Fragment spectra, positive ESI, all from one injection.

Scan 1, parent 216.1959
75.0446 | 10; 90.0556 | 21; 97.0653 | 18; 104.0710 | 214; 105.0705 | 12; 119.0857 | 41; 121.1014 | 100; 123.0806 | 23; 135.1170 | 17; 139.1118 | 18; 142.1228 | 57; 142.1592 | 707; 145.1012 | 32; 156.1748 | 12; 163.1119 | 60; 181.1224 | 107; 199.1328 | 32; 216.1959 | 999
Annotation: Ion C12H26NO2+, likely [M+H]+ of C12H25NO2; structure open. Retention time: 6.0 min.
Peaks:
  104.0710 C4H10NO2+
  121.1014 C9H13+ loss of C3H13NO2
  142.1228 C8H16NO+ loss of C4H10O
  142.1592 C9H20N+ loss of C3H6O2
  216.1959 C12H26NO2+ precursor

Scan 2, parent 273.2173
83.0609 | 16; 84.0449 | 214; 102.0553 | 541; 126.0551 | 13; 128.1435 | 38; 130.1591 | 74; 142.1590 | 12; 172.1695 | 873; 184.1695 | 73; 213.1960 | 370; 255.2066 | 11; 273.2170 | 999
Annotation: Ion C14H29N2O3+, likely [M+H]+ of C14H28N2O3; structure open. Retention time: 6.0 min.
Peaks:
  84.0449 C4H6NO+
  102.0553 C4H8NO2+
  128.1435 C8H18N+
  130.1591 C8H20N+
  172.1695 C10H22NO+
  184.1695 C11H22NO+ loss of C3H7NO2
  213.1960 C12H25N2O+ loss of C2H4O2
  273.2170 C14H29N2O3+ precursor
Ranked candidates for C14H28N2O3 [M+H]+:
  CCCCCCCCNC(=O)CCNCCC(=O)O (in silico) (0.17)
  none of these (0.83)

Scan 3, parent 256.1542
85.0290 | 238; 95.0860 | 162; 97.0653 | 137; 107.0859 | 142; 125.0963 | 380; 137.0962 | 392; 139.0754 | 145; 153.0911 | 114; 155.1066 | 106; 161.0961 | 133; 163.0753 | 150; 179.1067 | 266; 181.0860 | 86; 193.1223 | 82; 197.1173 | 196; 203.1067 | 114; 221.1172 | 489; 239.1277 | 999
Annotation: Ion C13H22NO4+, likely [M+NH4]+ of C13H18O4; structure open. Retention time: 6.1 min.
Peaks:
  85.0290 C4H5O2+
  95.0860 C7H11+
  97.0653 C6H9O+
  107.0859 C8H11+
  125.0963 C8H13O+
  137.0962 C9H13O+
  139.0754 C8H11O2+
  153.0911 C9H13O2+
  155.1066 C9H15O2+
  161.0961 C11H13O+ loss of C2H9NO3
  163.0753 C10H11O2+ loss of C3H11NO2
  179.1067 C11H15O2+ loss of C2H7NO2
  181.0860 C10H13O3+ loss of C3H9NO
  193.1223 C12H17O2+ loss of CH5NO2
  197.1173 C11H17O3+ loss of C2H5NO
  203.1067 C13H15O2+ loss of 2 H2O + NH3
  221.1172 C13H17O3+ loss of H2O + NH3
  239.1277 C13H19O4+ loss of NH3

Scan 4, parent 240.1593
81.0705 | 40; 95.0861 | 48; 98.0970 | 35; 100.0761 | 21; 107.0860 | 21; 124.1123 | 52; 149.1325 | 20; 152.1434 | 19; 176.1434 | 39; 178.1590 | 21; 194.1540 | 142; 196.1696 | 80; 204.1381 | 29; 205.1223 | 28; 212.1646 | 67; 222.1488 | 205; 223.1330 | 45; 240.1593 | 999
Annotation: The ion is C13H22NO3+. Retention time: 6.2 min.
Peaks:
  81.0705 C6H9+
  95.0861 C7H11+
  98.0970 C6H12N+
  100.0761 C5H10NO+
  107.0860 C8H11+
  124.1123 C8H14N+
  149.1325 C11H17+ loss of C2H5NO3
  152.1434 C10H18N+ loss of C3H4O3
  176.1434 C12H18N+ loss of CH2O2 + H2O
  178.1590 C12H20N+ loss of CH2O3
  194.1540 C12H20NO+ loss of CH2O2
  196.1696 C12H22NO+ loss of CO2
  204.1381 C13H18NO+ loss of 2 H2O
  205.1223 C13H17O2+ loss of H2O + NH3
  212.1646 C12H22NO2+ loss of CO
  222.1488 C13H20NO2+ loss of H2O
  223.1330 C13H19O3+ loss of NH3
  240.1593 C13H22NO3+ precursor

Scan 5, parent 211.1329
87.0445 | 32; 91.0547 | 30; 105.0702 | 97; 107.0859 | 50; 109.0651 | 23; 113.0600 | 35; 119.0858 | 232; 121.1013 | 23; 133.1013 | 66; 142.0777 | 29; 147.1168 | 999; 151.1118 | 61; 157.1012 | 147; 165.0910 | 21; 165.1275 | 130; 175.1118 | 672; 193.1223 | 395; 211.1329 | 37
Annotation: The ion is C12H19O3+. Retention time: 6.3 min.
Peaks:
  105.0702 C8H9+
  107.0859 C8H11+
  119.0858 C9H11+ loss of C3H8O3
  133.1013 C10H13+ loss of C2H6O3
  147.1168 C11H15+ loss of CH2O2 + H2O
  151.1118 C10H15O+ loss of C2H4O2
  157.1012 C12H13+ loss of 3 H2O
  165.1275 C11H17O+ loss of CH2O2
  175.1118 C12H15O+ loss of 2 H2O
  193.1223 C12H17O2+ loss of H2O
  211.1329 C12H19O3+ precursor

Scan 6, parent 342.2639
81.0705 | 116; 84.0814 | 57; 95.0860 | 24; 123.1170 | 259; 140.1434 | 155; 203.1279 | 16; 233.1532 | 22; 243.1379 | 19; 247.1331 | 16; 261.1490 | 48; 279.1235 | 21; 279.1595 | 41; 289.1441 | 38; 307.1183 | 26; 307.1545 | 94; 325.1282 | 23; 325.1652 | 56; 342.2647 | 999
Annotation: The ion is C19H36NO4+. Retention time: 6.3 min.
Peaks:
  81.0705 C6H9+
  84.0814 C5H10N+
  95.0860 C7H11+
  123.1170 C9H15+
  140.1434 C9H18N+
  203.1279 C10H19O4+
  342.2647 C19H36NO4+ precursor

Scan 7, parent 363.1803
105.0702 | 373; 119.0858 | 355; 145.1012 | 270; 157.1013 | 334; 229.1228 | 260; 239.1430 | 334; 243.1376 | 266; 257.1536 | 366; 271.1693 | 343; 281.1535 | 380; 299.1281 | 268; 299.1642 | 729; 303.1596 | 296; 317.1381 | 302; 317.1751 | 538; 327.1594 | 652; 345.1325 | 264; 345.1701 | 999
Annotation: No annotation. Retention time: 6.5 min.

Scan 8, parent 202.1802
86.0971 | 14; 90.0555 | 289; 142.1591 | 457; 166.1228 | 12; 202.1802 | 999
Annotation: Ion C11H24NO2+, likely [M+H]+ of C11H23NO2; structure open. Retention time: 6.5 min.
Peaks:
  90.0555 C3H8NO2+
  142.1591 C9H20N+ loss of C2H4O2
  202.1802 C11H24NO2+ precursor
Ranked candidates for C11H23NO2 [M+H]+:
  3-(octylamino)propanoic acid, CCCCCCCCNCCC(=O)O (0.12)
  2-methoxy-N-octylacetamide, CCCCCCCCNC(=O)COC (0.06)
  methyl 2-(2-ethylhexylamino)acetate, CCCCC(CC)CNCC(=O)OC (0.03)
  none of these (0.79)

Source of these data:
Source given for the study: environmental samples
Instrument: Q Exactive
Preparation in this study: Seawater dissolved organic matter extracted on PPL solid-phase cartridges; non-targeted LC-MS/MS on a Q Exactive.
Extract: PPL solid-phase extraction
Setting: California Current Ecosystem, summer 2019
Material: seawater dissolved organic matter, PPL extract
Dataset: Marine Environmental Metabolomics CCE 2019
